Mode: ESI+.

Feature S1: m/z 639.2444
184.0779 = 10
465.2077 = 8
480.2110 = 13 C26H30N3O6+ loss of C9H5NO2
506.1943 = 16
507.2387 = 8
508.2476 = 10 C33H34NO4+ loss of C2HN3O4
517.2231 = 38
518.2189 = 12
535.2359 = 44
536.2353 = 12
551.2307 = 18 C32H31N4O5+ loss of C3H4O3
552.2360 = 100
553.2324 = 19 C33H33N2O6+ loss of C2H2N2O2
561.2294 = 24
562.2162 = 10 C30H32N3O8+ loss of C5H3N
567.2623 = 8 C33H35N4O5+ loss of C2O3
579.2247 = 60 C33H31N4O6+ loss of C2H4O2
580.2247 = 39
581.2344 = 10
596.2501 = 7
607.2515 = 21
611.2520 = 7 C34H35N4O7+ loss of CO
621.2339 = 31 C35H33N4O7+ loss of H2O
622.2391 = 21 C35H34N4O7+•
624.2546 = 8
637.3916 = 20
637.4650 = 29
639.2433 = 70 C35H35N4O8+ (precursor)
Identity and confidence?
C35H35N4O8+; most likely C35H34N4O8 as [M+H]+. No structure assigned. (p = 0.91). RT = 7.4 min

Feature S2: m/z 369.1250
165.0702 = 12 C13H9+
166.0744 = 4
177.0905 = 2
178.0791 = 3
179.0846 = 7 C14H11+ loss of C7H11O4P
180.1050 = 3
181.1006 = 11 C14H13+ loss of C7H9O4P
189.0332 = 3
196.0898 = 5
197.0945 = 4
199.1087 = 2
209.0440 = 1
241.1006 = 4 C19H13+ loss of C2H9O4P
243.0575 = 18
243.1224 = 2
244.0589 = 3
255.1156 = 2 C20H15+ loss of CH7O4P
256.1249 = 13 C20H16+•
257.1249 = 6
259.0544 = 2
261.0686 = 42
262.0734 = 6
271.1506 = 2
279.0790 = 14
280.0893 = 2
296.2921 = 2
351.1134 = 4 C21H20O3P+ loss of H2O
369.1244 = 100 C21H22O4P+ (precursor)
Best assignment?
The ion is C21H22O4P+. (p = 1.00). RT = 7.4 min

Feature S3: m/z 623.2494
453.3305 = 5
473.1964 = 4
499.2062 = 8
500.2047 = 4
517.2212 = 12
527.2111 = 6
529.2246 = 16 C33H29N4O3+ loss of C2H6O4
530.2269 = 7
535.2337 = 4
536.2363 = 4
545.2170 = 100 C33H29N4O4+ loss of C2H6O3
546.2234 = 33 C30H32N3O7+ loss of C5H3N
547.2206 = 9
555.2070 = 9
556.2060 = 6 C31H30N3O7+ loss of C4H5N
563.2248 = 10
564.2412 = 11
565.2444 = 14 C33H33N4O5+ loss of C2H2O2
573.2139 = 58 C34H29N4O5+ loss of CH6O2
574.2178 = 14
575.2187 = 5
577.2478 = 5
591.2197 = 5
605.2384 = 63 C35H33N4O6+ loss of H2O
606.2413 = 33
607.2487 = 8
621.3998 = 7
623.2481 = 47 C35H35N4O7+ (precursor)
What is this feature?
C35H35N4O7+; most likely C35H34N4O7 as [M+H]+. No structure assigned. Class: Tetrapyrroles and derivatives. (p = 0.98). RT = 7.5 min

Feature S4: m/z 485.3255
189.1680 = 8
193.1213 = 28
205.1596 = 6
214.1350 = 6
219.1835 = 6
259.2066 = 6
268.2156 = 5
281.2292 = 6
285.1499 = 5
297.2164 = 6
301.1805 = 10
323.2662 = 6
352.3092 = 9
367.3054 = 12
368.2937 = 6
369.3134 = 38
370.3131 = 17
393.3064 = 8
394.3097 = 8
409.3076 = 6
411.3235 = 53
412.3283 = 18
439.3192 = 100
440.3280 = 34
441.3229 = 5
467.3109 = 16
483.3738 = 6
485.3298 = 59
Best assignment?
Unassigned. RT = 7.6 min

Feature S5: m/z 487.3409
257.1519 = 2
285.1850 = 3
299.1998 = 4 C20H27O2+ loss of C10H20O3
313.2122 = 3
331.1901 = 6 C20H27O4+ loss of C10H20O
333.2045 = 3
345.2098 = 4
346.2080 = 2
353.2875 = 6
367.2948 = 2
381.2756 = 2
381.3170 = 6
382.3191 = 4
385.2372 = 3
405.3270 = 2
409.3080 = 4
410.3099 = 2
423.3259 = 36 C29H43O2+ loss of CH2O2 + H2O
424.3293 = 10
425.3371 = 3
427.3213 = 7 C28H43O3+ loss of C2H4O2
428.3164 = 3
441.3354 = 3
442.3344 = 3
451.3167 = 2
469.3307 = 100 C30H45O4+ loss of H2O
470.3323 = 25
471.3339 = 6
Best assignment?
C30H47O5+; most likely C30H46O5 as [M+H]+. No structure assigned. (p = 0.95). RT = 7.8 min

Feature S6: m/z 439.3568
173.1294 = 3
175.1528 = 3
185.1357 = 4
187.1470 = 6 C14H19+
189.1643 = 41 C14H21+
190.1671 = 9
191.1790 = 42 C14H23+
192.1817 = 7
193.1230 = 5 C12H17O2+
201.1647 = 28
202.1658 = 5
203.1795 = 100 C15H23+
204.1852 = 14
205.1946 = 20 C15H25+
215.1788 = 17 C16H23+
216.1843 = 5
217.1954 = 11 C16H25+
221.1929 = 4
227.1733 = 4
229.1931 = 5
231.2121 = 5
247.1699 = 6 C16H23O2+ loss of C14H24
249.1846 = 11 C16H25O2+ loss of C14H22
255.2129 = 8
261.1854 = 8 C17H25O2+ loss of C13H22
393.3526 = 7 C29H45+ loss of CH2O2
394.3562 = 3
439.3580 = 8 C30H47O2+ (precursor)
What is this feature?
The ion is C30H47O2+. (p = 1.00). RT = 7.9 min

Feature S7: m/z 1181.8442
411.3611 = 100 C29H47O+
412.3649 = 39
413.3680 = 4
429.3709 = 13 C29H49O2+
430.3747 = 3
591.4240 = 16
591.4937 = 1
592.4292 = 6
593.4378 = 2
Identity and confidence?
The ion is C70H117O14+. (p = 0.92). RT = 8.0 min.
Structure candidates for C35H58O7 [2M+H]+, most likely first: CCC(CCC(C)C1CCC2C3C(=O)C=C4CC(OC5OC(CO)C(O)C(O)C5O)CCC4(C)C3CCC12C)C(C)C 0.30 | other 0.70

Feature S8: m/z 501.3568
189.1604 = 4
224.1130 = 3
231.1728 = 3
249.1558 = 4
285.1861 = 4
299.2093 = 3
327.2666 = 4
335.2140 = 7
339.2694 = 5 C24H35O+ loss of C7H14O4
340.2737 = 8
345.2060 = 4
353.2838 = 6 C25H37O+ loss of C6H12O4
359.2259 = 5
381.2817 = 9
381.3116 = 16
381.3479 = 4
405.3169 = 6
409.3133 = 3
423.3269 = 100 C29H43O2+ loss of C2H6O3
424.3303 = 27
425.3239 = 3
451.3256 = 3
455.3469 = 4
469.3326 = 10 C30H45O4+ loss of CH4O
483.3472 = 94 C31H47O4+ loss of H2O
484.3530 = 19
499.3029 = 57
499.3694 = 16
What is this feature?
C31H49O5+; most likely C31H48O5 as [M+H]+. No structure assigned. (p = 0.94). RT = 8.5 min

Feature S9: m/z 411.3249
173.0958 = 47 C12H13O+
174.0974 = 13
175.1113 = 9 C12H15O+
175.1614 = 3
176.1151 = 2
187.1108 = 3
189.0932 = 3
189.1263 = 7 C13H17O+
189.1625 = 3
191.1070 = 100 C12H15O2+
192.1095 = 7
199.1102 = 6
212.1165 = 2
213.1274 = 8 C15H17O+ loss of C13H26O
214.1381 = 7
215.1425 = 22 C15H19O+ loss of C13H24O
217.1611 = 3
225.1283 = 3
227.1423 = 8 C16H19O+ loss of C12H24O
239.1398 = 5
241.1630 = 5
242.1650 = 3
253.1561 = 5
267.1732 = 4 C19H23O+ loss of C9H20O
283.2099 = 2
323.2435 = 5
393.3147 = 23 C28H41O+ loss of H2O
411.3275 = 5 C28H43O2+ (precursor)
Best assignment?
The ion is C28H43O2+. (p = 1.00). RT = 8.5 min

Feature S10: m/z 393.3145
179.0859 = 9 C14H11+
183.1165 = 7 C14H15+
193.1007 = 8 C15H13+
195.1145 = 28
197.1348 = 11
207.1166 = 21 C16H15+ loss of C12H26O
208.1222 = 17
209.1322 = 45 C16H17+ loss of C12H24O
210.1400 = 9
211.1485 = 16 C16H19+ loss of C12H22O
219.1139 = 7
221.1338 = 20
222.1412 = 14
223.1483 = 39 C17H19+ loss of C11H22O
224.1512 = 8
234.1392 = 28 C18H18+•
235.1474 = 57 C18H19+ loss of C10H22O
236.1519 = 19
248.1567 = 7
249.1634 = 100 C19H21+ loss of C9H20O
250.1707 = 82 C19H22+•
251.1778 = 48
252.1832 = 9
263.1792 = 8 C20H23+ loss of C8H18O
267.1763 = 8
291.2102 = 7 C22H27+ loss of C6H14O
375.3047 = 62 C28H39+ loss of H2O
376.3070 = 18
Annotation?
Tentative composition C28H41O+. (p = 0.86). RT = 8.8 min

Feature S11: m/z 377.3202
171.1171 = 3 C13H15+
172.1203 = 3
181.1028 = 2
183.1171 = 5 C14H15+ loss of C14H26
184.1204 = 2
185.1330 = 2 C14H17+ loss of C14H24
186.1402 = 2 C14H18+•
195.1196 = 6
197.1315 = 16 C15H17+ loss of C13H24
199.1472 = 4 C15H19+ loss of C13H22
209.1356 = 4
210.1358 = 2
211.1481 = 7 C16H19+ loss of C12H22
213.1615 = 2
223.1479 = 2 C17H19+ loss of C11H22
223.1671 = 2
224.1562 = 2 C17H20+•
225.1615 = 4
235.1481 = 2 C18H19+ loss of C10H22
237.1646 = 8 C18H21+ loss of C10H20
249.1627 = 4 C19H21+ loss of C9H20
250.1682 = 3
251.1787 = 11 C19H23+ loss of C9H18
252.1845 = 6
253.1954 = 7 C19H25+ loss of C9H16
254.1986 = 2
375.3053 = 2
377.3203 = 100 C28H41+ (precursor)
Identity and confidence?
The ion is C28H41+. (p = 0.97). RT = 8.9 min.
Structure candidates for C28H40 [M+H]+, most likely first: CC(C)C(C)C=CC(C)C1CCC2C3=CC=C4C=CCCC4(C)C3=CCC21C 0.10 | other 0.90

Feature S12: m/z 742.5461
243.2110 = 10 C18H27+
245.2274 = 25
257.2257 = 14 C19H29+
261.2207 = 11 C18H29O+
262.2560 = 7
272.2549 = 21
273.2195 = 16
274.2527 = 32 C19H32N+
275.2360 = 34 C19H31O+
278.2473 = 48 C18H32NO+
279.2483 = 14
286.2718 = 7
290.2476 = 100 C19H32NO+
291.2489 = 25
292.2385 = 6
292.2667 = 12
308.2567 = 44 C19H34NO2+
348.2881 = 19 C22H38NO2+
364.3219 = 15 C23H42NO2+
542.4968 = 9
543.4975 = 6 C33H67O5+ loss of C8H9NO5
544.4715 = 34 C35H62NO3+ loss of C6H14O7
545.4729 = 16
546.4764 = 7
560.5030 = 10 C36H66NO3+ loss of C5H10O7
561.5029 = 6 C40H65O+ loss of CH11NO9
562.4854 = 35
563.4859 = 8
Identity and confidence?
Lipid HexCer 35:3;O4 (C41H75NO10, [M+H]+); chains and positions are not fixed. (p = 0.91). RT = 9.0 min

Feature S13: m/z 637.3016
437.3422 = 3
440.2485 = 3
459.2106 = 3
486.2114 = 3
514.2368 = 3
518.2401 = 3
519.2497 = 4 C30H35N2O6+ loss of C7H6N2
533.3761 = 5
535.2671 = 8
536.2834 = 3
545.2540 = 100 C34H33N4O3+ loss of C3H8O3
546.2572 = 36
547.2593 = 8
563.2653 = 20 C34H35N4O4+ loss of C3H6O2
564.2701 = 4
573.2488 = 42 C35H33N4O4+ loss of C2H8O2
574.2498 = 16
575.2601 = 4
605.2742 = 72 C36H37N4O5+ loss of CH4O
606.2798 = 31
607.2783 = 7
622.2750 = 3
634.1530 = 10
634.4177 = 4
634.4777 = 3
635.1489 = 21
635.4258 = 6
637.3015 = 61 C37H41N4O6+ (precursor)
What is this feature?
C37H41N4O6+; most likely C37H40N4O6 as [M+H]+. No structure assigned. Class: Tetrapyrroles and derivatives. (p = 0.96). RT = 9.1 min.
Structure candidates for C37H40N4O6 [M+H]+, most likely first: C=Cc1c(C)c2cc3[nH]c(cc4nc(c(CC(=O)OC)c5nc(cc1[nH]2)C(C)=C5C(=O)OC)C(CCC(=O)OC)C4C)c(C)c3C=C 0.33 | C=Cc1cc2cc3[nH]c(cc4nc(cc5nc(cc1[nH]2)C(C)=C5CCC(=O)OC)C(CCC(=O)OC)=C4C)c(C)c3CCC(=O)OC 0.03 | other 0.64

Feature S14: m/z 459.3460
175.1147 = 7
175.2038 = 7
199.1557 = 6
203.1540 = 6
213.1651 = 7
228.1793 = 6
231.1689 = 6
241.1918 = 7
259.0137 = 6
268.7975 = 6
273.1808 = 9
275.2721 = 100 C20H35+ loss of C9H12O4
275.3299 = 8
276.2692 = 7
303.3022 = 6
331.2986 = 7 C23H39O+ loss of C6H8O3
337.2834 = 6
353.3182 = 9 C26H41+ loss of C3H6O4
367.3329 = 10
371.3252 = 32
372.3385 = 8
389.3375 = 10
396.3214 = 8
399.3278 = 13
417.3364 = 63 C27H45O3+ loss of C2H2O
418.3389 = 9
423.3480 = 7
441.3404 = 15
Annotation?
The ion is C29H47O4+. (p = 0.94). RT = 9.3 min

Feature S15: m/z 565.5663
189.0929 = 3
193.1213 = 3
195.1285 = 3
197.1371 = 3
203.2305 = 3
209.1288 = 3
235.1300 = 2
235.1689 = 3
251.8933 = 3
281.2957 = 18 C18H37N2+
282.2792 = 100 C18H36NO+
283.2792 = 13
286.1313 = 2
299.3055 = 13 C18H39N2O+
309.3267 = 16 C20H41N2+
310.3078 = 75
311.3150 = 14
312.3142 = 3
327.3374 = 10 C20H43N2O+
328.3422 = 2
329.3477 = 3
409.3123 = 2
454.3436 = 2
483.4547 = 3
484.3526 = 3
523.3317 = 2
561.3698 = 3
563.4251 = 4
Best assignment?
C36H73N2O2+; most likely C36H72N2O2 as [M+H]+. No structure assigned. (p = 0.95). RT = 9.5 min.
Structure candidates for C36H72N2O2 [M+H]+, most likely first: N-[2-(hexadecanoylamino)ethyl]octadecanamide, CCCCCCCCCCCCCCCCCC(=O)NCCNC(=O)CCCCCCCCCCCCCCC 0.61 | other 0.39

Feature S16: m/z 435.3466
179.1072 = 100 C11H15O2+
179.1642 = 10
180.1141 = 14 C11H16O2+•
183.1138 = 6
197.1155 = 14
199.0233 = 8
205.1582 = 7 C14H21O+
206.1255 = 9
213.0243 = 6
214.0042 = 6
215.9813 = 5
227.9777 = 7
230.0766 = 7
232.9933 = 6
248.0139 = 6
253.0383 = 7
263.1576 = 7
266.1294 = 6
335.2944 = 8 C22H39O2+ loss of C5H8O2
337.3767 = 6
341.2860 = 6
345.3125 = 5
351.2127 = 5
374.3089 = 6
418.3272 = 9
432.3622 = 6
433.3271 = 15
433.3977 = 6
What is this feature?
The ion is C27H47O4+. (p = 0.96). RT = 9.6 min

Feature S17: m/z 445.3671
165.0851 = 9
176.1157 = 9
177.0894 = 10
189.1286 = 18
193.1580 = 16 C13H21O+
203.1167 = 13
207.1384 = 29 C13H19O2+
207.1724 = 16
221.1497 = 28
231.1362 = 18
235.1646 = 11
251.2357 = 12 C17H31O+ loss of C12H18O2
263.2157 = 13
267.2133 = 12
289.2288 = 14
305.2460 = 13 C20H33O2+ loss of C9H16O
333.2814 = 15
370.3515 = 9
385.3444 = 40 C27H45O+ loss of C2H4O2
386.3531 = 16 C27H46O+•
393.3586 = 14
399.3634 = 35 C28H47O+ loss of CH2O2
400.3665 = 23
417.3734 = 100 C28H49O2+ loss of CO
418.3683 = 31
427.3564 = 20 C29H47O2+ loss of H2O
442.3929 = 16
443.3300 = 13
Best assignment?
The ion is C29H49O3+. (p = 0.95). RT = 9.7 min

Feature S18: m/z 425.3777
175.1476 = 30 C13H19+
187.1497 = 29
189.1637 = 100 C14H21+
191.1789 = 70 C14H23+
201.1638 = 36 C15H21+
203.1807 = 78
205.1944 = 46 C15H25+
215.1782 = 67 C16H23+
217.1942 = 56 C16H25+
218.2064 = 19
229.1947 = 48 C17H25+ loss of C13H24O
230.1957 = 19
231.2082 = 46
243.2076 = 45
245.2278 = 48
257.2223 = 21
258.2318 = 16
259.2427 = 17 C19H31+ loss of C11H18O
269.2292 = 16
270.2274 = 17
271.2421 = 79 C20H31+ loss of C10H18O
285.2590 = 43
323.2719 = 32 C24H35+ loss of C6H14O
337.2970 = 19
365.3232 = 23
407.3659 = 75 C30H47+ loss of H2O
408.3733 = 19 C30H48+•
425.3792 = 40 C30H49O+ (precursor)
What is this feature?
The ion is C30H49O+. (p = 1.00). RT = 10.0 min

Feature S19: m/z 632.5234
176.0704 = 10 C10H10NO2+
187.1556 = 13
195.0710 = 14
203.1050 = 12
215.1073 = 10 C14H15O2+
223.1451 = 11
232.1487 = 10
245.2254 = 13 C18H29+
250.2232 = 10
261.2192 = 16
263.2607 = 14
302.1042 = 12
313.1523 = 11
335.2636 = 17
337.2718 = 100 C21H37O3+
339.2881 = 15 C21H39O3+
357.0740 = 10
361.2876 = 14
363.2734 = 10
389.3284 = 11 C25H43NO2+•
391.1818 = 13
396.3817 = 10 C25H50NO2+
418.3823 = 10
554.4182 = 11
575.4738 = 12
597.4901 = 81 C39H65O4+ loss of H2O + NH3
598.4862 = 13
617.5159 = 20
Best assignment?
C39H70NO5+; most likely C39H66O5 as [M+NH4]+. No structure assigned. (p = 0.98). RT = 10.7 min

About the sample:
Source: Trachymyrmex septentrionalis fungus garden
Mass spectrometer: maXis
Study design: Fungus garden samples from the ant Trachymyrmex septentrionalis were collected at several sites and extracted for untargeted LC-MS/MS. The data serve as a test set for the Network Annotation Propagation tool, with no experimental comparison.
Run details: method: C18 reversed phase, ESI, maXis Q-TOF; extract: dichloromethane/methanol; material: fungus garden
Study: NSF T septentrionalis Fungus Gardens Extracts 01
